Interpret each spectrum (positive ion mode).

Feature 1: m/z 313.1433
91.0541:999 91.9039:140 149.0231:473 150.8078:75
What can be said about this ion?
Ion formula C19H21O4+; adduct and structure open. Class: Benzene and substituted derivatives. May be an in-source fragment. RT = 8.1 min.
Fragment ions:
m/z 91.0541 C7H7+
m/z 149.0231 C8H5O3+

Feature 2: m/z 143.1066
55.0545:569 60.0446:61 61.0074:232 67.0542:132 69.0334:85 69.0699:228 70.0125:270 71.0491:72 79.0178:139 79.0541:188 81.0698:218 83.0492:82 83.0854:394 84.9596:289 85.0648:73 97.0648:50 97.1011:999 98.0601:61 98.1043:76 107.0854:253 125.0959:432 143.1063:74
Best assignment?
Ion formula C8H15O2+; adduct and structure open. May be an in-source fragment. RT = 8.0 min.
Fragment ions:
m/z 55.0545 C4H7+ (C4H8O2 lost)
m/z 67.0542 C5H7+ (C3H8O2 lost)
m/z 69.0334 C4H5O+ (C4H10O lost)
m/z 69.0699 C5H9+ (C3H6O2 lost)
m/z 71.0491 C4H7O+ (C4H8O lost)
m/z 79.0541 C6H7+ (C2H8O2 lost)
m/z 81.0698 C6H9+ (C2H6O2 lost)
m/z 83.0492 C5H7O+ (C3H8O lost)
m/z 83.0854 C6H11+ (C2H4O2 lost)
m/z 85.0648 C5H9O+ (C3H6O lost)
m/z 97.0648 C6H9O+ (C2H6O lost)
m/z 97.1011 C7H13+ (CH2O2 lost)
m/z 107.0854 C8H11+ (2 H2O lost)
m/z 125.0959 C8H13O+ (H2O lost)
m/z 143.1063 precursor

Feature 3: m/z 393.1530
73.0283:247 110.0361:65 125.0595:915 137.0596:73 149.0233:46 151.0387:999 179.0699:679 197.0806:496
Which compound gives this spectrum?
Ion formula C20H25O8+; adduct and structure open. RT = 7.9 min.
Fragment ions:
m/z 73.0283 C3H5O2+
m/z 125.0595 C7H9O2+
m/z 137.0596 C8H9O2+
m/z 149.0233 C8H5O3+
m/z 151.0387 C8H7O3+
m/z 179.0699 C10H11O3+
m/z 197.0806 C10H13O4+

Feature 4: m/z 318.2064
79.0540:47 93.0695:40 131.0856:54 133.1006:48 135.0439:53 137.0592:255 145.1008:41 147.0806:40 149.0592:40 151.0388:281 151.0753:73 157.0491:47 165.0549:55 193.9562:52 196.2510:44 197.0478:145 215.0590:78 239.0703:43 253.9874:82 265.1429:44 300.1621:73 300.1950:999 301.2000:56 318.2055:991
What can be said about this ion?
Ion formula C19H28NO3+; adduct and structure open. RT = 7.9 min.
Fragment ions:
m/z 79.0540 C6H7+
m/z 93.0695 C7H9+
m/z 131.0856 C10H11+
m/z 133.1006 C10H13+
m/z 135.0439 C8H7O2+
m/z 137.0592 C8H9O2+
m/z 145.1008 C11H13+
m/z 147.0806 C10H11O+
m/z 149.0592 C9H9O2+
m/z 151.0388 C8H7O3+
m/z 151.0753 C9H11O2+
m/z 165.0549 C9H9O3+
m/z 300.1950 C19H26NO2+ (H2O lost)
m/z 318.2055 precursor

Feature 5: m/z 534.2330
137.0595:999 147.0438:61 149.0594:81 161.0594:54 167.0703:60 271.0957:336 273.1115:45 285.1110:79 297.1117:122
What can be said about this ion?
Likely formula C27H32O10 ([M+NH4]+, ion C27H36NO10+). RT = 8.1 min.
Possible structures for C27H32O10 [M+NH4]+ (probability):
COc1cc(C(O)C(CO)Oc2ccc(C(O)C(CO)c3ccc(O)c(OC)c3)cc2OC)ccc1O: 0.44
COc1cc(C(O)C(CO)Oc2ccc(C(O)C(CO)Oc3ccccc3OC)cc2OC)ccc1O: 0.06
other: 0.50
Fragment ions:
m/z 137.0595 C8H9O2+
m/z 147.0438 C9H7O2+
m/z 149.0594 C9H9O2+
m/z 161.0594 C10H9O2+
m/z 167.0703 C9H11O3+
m/z 271.0957 C16H15O4+
m/z 273.1115 C16H17O4+
m/z 285.1110 C17H17O4+
m/z 297.1117 C18H17O4+

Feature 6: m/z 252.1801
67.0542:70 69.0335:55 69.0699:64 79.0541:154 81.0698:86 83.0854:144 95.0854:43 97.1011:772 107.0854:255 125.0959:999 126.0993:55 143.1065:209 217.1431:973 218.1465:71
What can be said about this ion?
Likely formula C11H22O5 ([M+NH4]+, ion C11H26NO5+). RT = 8.0 min.
Fragment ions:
m/z 67.0542 C5H7+
m/z 69.0335 C4H5O+
m/z 69.0699 C5H9+
m/z 79.0541 C6H7+
m/z 81.0698 C6H9+
m/z 83.0854 C6H11+
m/z 95.0854 C7H11+
m/z 97.1011 C7H13+
m/z 107.0854 C8H11+
m/z 125.0959 C8H13O+
m/z 143.1065 C8H15O2+
m/z 217.1431 C11H21O4+ (H2O + NH3 lost)

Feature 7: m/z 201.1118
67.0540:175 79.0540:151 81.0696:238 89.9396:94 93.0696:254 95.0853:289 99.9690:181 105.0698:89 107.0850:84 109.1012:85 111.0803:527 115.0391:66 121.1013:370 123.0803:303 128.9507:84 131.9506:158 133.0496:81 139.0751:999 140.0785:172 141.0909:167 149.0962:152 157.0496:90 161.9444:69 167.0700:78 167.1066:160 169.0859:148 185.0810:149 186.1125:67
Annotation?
Ion formula C10H17O4+; adduct and structure open. RT = 8.2 min.
Fragment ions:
m/z 67.0540 C5H7+
m/z 79.0540 C6H7+
m/z 81.0696 C6H9+
m/z 93.0696 C7H9+
m/z 95.0853 C7H11+
m/z 105.0698 C8H9+ (C2H8O4 lost)
m/z 107.0850 C8H11+ (C2H6O4 lost)
m/z 109.1012 C8H13+ (C2H4O4 lost)
m/z 111.0803 C7H11O+ (C3H6O3 lost)
m/z 115.0391 C5H7O3+ (C5H10O lost)
m/z 121.1013 C9H13+ (CH4O4 lost)
m/z 123.0803 C8H11O+ (C2H6O3 lost)
m/z 133.0496 C5H9O4+ (C5H8 lost)
m/z 139.0751 C8H11O2+ (C2H6O2 lost)
m/z 141.0909 C8H13O2+ (C2H4O2 lost)
m/z 157.0496 C7H9O4+ (C3H8 lost)
m/z 167.0700 C9H11O3+ (CH6O lost)
m/z 169.0859 C9H13O3+ (CH4O lost)
m/z 185.0810 C9H13O4+ (CH4 lost)

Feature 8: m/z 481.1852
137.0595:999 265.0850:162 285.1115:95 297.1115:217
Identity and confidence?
Best ion formula, uncertain: C27H29O8+. RT = 7.9 min.
Fragment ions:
m/z 137.0595 C8H9O2+
m/z 265.0850 C17H13O3+
m/z 285.1115 C17H17O4+
m/z 297.1115 C18H17O4+

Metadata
The study covers: Bacteria, Fungi
MS platform: Q Exactive Plus
Study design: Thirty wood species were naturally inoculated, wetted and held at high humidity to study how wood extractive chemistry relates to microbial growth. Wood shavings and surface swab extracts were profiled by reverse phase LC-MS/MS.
Method: reverse phase LC-MS/MS, Q Exactive Plus
Material: wood shavings extract
Extract: 50% methanol soak
Data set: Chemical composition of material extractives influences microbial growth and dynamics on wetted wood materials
